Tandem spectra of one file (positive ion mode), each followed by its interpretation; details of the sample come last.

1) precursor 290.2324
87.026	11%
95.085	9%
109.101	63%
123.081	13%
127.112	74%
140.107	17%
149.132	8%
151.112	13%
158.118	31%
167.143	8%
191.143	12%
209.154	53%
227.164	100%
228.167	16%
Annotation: Composition C15H32NO4+; not identified further. Eluted at 171 s.
Annotated peaks: 95.085 C7H11+; 109.101 C8H13+; 123.081 C8H11O+; 127.112 C8H15O+; 149.132 C11H17+; 151.112 C10H15O+; 158.118 C8H16NO2+; 191.143 C13H19O+ (C2H13NO3 lost); 209.154 C13H21O2+ (C2H11NO2 lost); 227.164 C13H23O3+ (C2H9NO lost)

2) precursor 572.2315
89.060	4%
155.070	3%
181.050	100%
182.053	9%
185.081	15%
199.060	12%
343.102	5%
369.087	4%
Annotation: C26H38NO13+; most likely C26H34O13 as [M+NH4]+. No structure assigned. Eluted at 189 s.
Ranked candidates for C26H34O13 [M+NH4]+: 0.08 COc1cc(C(=O)OCC2OC(Oc3c(OC)cc(CCCO)cc3OC)C(O)C(O)C2O)cc(OC)c1O (in silico); 0.03 COc1cc(C(=O)OCC2OC(Oc3c(OC)cc(CC(C)O)cc3OC)C(O)C(O)C2O)cc(OC)c1O (in silico); 0.89 none of these
Annotated peaks: 181.050 C9H9O4+; 185.081 C9H13O4+; 199.060 C9H11O5+; 343.102 C15H19O9+

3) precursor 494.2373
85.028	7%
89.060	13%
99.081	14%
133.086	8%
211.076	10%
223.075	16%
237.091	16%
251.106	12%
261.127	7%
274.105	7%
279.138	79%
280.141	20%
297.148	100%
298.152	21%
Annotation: C25H36NO9+; most likely C25H32O9 as [M+NH4]+. No structure assigned. Eluted at 191 s.
Annotated peaks: 85.028 C4H5O2+; 89.060 C4H9O2+; 99.081 C6H11O+; 133.086 C6H13O3+; 211.076 C14H11O2+; 223.075 C15H11O2+; 237.091 C16H13O2+; 251.106 C17H15O2+; 261.127 C19H17O+; 297.148 C19H21O3+

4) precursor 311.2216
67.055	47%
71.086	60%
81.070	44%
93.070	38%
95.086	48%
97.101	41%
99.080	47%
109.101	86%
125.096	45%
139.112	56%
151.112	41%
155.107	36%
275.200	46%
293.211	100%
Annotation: Level 3: related to FA 18:3;O, with +O (+15.9949 Da). (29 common, 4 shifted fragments) Formula C18H30O4, [M+H]+. Treat the relationship as a lead only. Eluted at 246 s.
Annotated peaks: 67.055 C5H7+; 71.086 C5H11+; 81.070 C6H9+; 93.070 C7H9+; 95.086 C7H11+; 97.101 C7H13+; 99.080 C6H11O+; 109.101 C8H13+; 125.096 C8H13O+; 139.112 C9H15O+; 151.112 C10H15O+; 293.211 C18H29O3+ (H2O lost)

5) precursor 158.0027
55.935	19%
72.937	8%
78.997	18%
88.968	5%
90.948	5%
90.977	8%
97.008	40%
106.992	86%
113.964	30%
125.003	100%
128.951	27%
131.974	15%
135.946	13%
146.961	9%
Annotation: Unknown. Eluted at 180 s.

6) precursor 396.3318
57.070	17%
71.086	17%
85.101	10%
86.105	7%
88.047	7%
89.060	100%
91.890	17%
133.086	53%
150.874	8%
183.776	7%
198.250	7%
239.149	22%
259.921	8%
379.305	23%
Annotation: C20H46NO6+; most likely C20H42O6 as [M+NH4]+. No structure assigned. Eluted at 323 s.
Ranked candidates for C20H42O6 [M+NH4]+: 0.52 2-[2-[2-[2-(2-decoxyethoxy)ethoxy]ethoxy]ethoxy]ethanol, CCCCCCCCCCOCCOCCOCCOCCOCCO; 0.06 CCCCC(C)CCCCOCCOCCOCCOCCOCCO; 0.05 CCCCCCC(C)CCOCCOCCOCCOCCOCCO; 0.04 CC(C)CCCCCCCOCCOCCOCCOCCOCCO; 0.04 CCCCCC(C)CCCOCCOCCOCCOCCOCCO; 0.29 none of these
Annotated peaks: 57.070 C4H9+; 71.086 C5H11+; 85.101 C6H13+; 89.060 C4H9O2+; 133.086 C6H13O3+; 239.149 C10H23O6+; 379.305 C20H43O6+ (NH3 lost)

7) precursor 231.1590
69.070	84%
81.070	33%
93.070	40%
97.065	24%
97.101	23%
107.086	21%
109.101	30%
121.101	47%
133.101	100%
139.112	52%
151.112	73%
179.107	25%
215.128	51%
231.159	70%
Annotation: Composition C12H23O4+; not identified further. Eluted at 178 s.
Annotated peaks: 69.070 C5H9+; 81.070 C6H9+; 93.070 C7H9+; 97.065 C6H9O+; 97.101 C7H13+; 107.086 C8H11+; 109.101 C8H13+; 121.101 C9H13+; 133.101 C10H13+ (C2H10O4 lost); 139.112 C9H15O+ (C3H8O3 lost); 151.112 C10H15O+ (C2H8O3 lost); 179.107 C11H15O2+ (CH8O2 lost); 215.128 C11H19O4+ (CH4 lost); 231.159 C12H23O4+ precursor

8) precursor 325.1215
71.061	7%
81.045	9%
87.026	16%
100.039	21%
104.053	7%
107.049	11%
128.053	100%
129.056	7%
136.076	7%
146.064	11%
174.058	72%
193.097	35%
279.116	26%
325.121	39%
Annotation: Composition C15H21N2O4S+; not identified further. Likely class: Carboxylic acids and derivatives. Eluted at 185 s.
Annotated peaks: 71.061 C3H7N2+; 81.045 C4H5N2+; 87.026 C4H7S+; 100.039 C4H6NO2+; 104.053 C4H10NS+; 107.049 C7H7O+; 128.053 C6H10NS+; 136.076 C8H10NO+; 146.064 C6H12NOS+; 174.058 C7H12NO2S+; 193.097 C10H13N2O2+; 279.116 C14H19N2O2S+ (CH2O2 lost); 325.121 C15H21N2O4S+ precursor

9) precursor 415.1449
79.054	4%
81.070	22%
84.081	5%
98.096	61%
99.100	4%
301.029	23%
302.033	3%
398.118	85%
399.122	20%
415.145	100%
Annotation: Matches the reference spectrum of flecainide. Formula C17H20F6N2O3, ion [M+H]+, structure O=C(NCC1CCCCN1)c1cc(OCC(F)(F)F)ccc1OCC(F)(F)F. Regioisomers cannot be ruled out by MS2. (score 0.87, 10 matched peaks). Eluted at 210 s.
Annotated peaks: 79.054 C6H7+; 81.070 C6H9+; 84.081 C5H10N+ tetrahydropyridinium (piperidine type); 98.096 C6H12N+; 301.029 C11H7F6O3+; 398.118 C17H18F6NO3+ (NH3 lost); 415.145 C17H21F6N2O3+ precursor

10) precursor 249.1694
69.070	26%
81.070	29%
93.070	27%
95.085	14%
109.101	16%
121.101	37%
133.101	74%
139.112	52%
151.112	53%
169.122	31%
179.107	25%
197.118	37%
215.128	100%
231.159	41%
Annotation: C12H25O5+; most likely C12H24O5 as [M+H]+. No structure assigned. Eluted at 178 s.
Annotated peaks: 69.070 C5H9+; 81.070 C6H9+; 93.070 C7H9+; 95.085 C7H11+; 109.101 C8H13+; 121.101 C9H13+; 133.101 C10H13+; 139.112 C9H15O+; 151.112 C10H15O+ (C2H10O4 lost); 169.122 C10H17O2+ (C2H8O3 lost); 179.107 C11H15O2+ (CH10O3 lost); 197.118 C11H17O3+ (CH8O2 lost); 215.128 C11H19O4+ (CH6O lost); 231.159 C12H23O4+ (H2O lost)

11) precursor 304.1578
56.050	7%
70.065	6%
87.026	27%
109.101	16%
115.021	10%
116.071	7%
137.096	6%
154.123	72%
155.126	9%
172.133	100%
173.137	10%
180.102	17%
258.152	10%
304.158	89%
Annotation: Best formula C14H25NO4S as [M+H]+; not identified further. Eluted at 187 s.
Annotated peaks: 56.050 C3H6N+; 70.065 C4H8N+; 87.026 C4H7S+; 109.101 C8H13+; 115.021 C5H7OS+; 116.071 C5H10NO2+; 137.096 C9H13O+; 154.123 C9H16NO+; 172.133 C9H18NO2+; 180.102 C10H14NO2+; 258.152 C13H24NO2S+ (CH2O2 lost); 304.158 C14H26NO4S+ precursor

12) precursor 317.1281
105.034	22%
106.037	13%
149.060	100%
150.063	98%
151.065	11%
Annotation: Unassigned. Eluted at 303 s.

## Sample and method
Species: Homo sapiens
Mass spectrometer: Q Exactive
Sample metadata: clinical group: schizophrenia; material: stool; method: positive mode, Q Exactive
Title: Schizophrenia and aging study
Keywords: Metabolomics, Stool, LC/MS
Repository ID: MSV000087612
